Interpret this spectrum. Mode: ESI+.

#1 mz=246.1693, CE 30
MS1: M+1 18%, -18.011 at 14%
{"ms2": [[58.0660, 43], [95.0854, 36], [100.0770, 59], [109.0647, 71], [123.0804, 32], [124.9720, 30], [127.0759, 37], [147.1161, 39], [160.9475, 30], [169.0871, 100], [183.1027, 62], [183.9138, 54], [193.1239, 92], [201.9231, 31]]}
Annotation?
Composition C12H24NO4+; not identified further. It comes off at 8.4 min.

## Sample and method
Organism or sample type: Homo sapiens
Instrument: Agilent 6545 QTOF
Extract: 80% methanol
Strain: MDA-MB-231
Material: breast cancer cells
Genotype: KDM2B knockdown (shKDM2B)
Sample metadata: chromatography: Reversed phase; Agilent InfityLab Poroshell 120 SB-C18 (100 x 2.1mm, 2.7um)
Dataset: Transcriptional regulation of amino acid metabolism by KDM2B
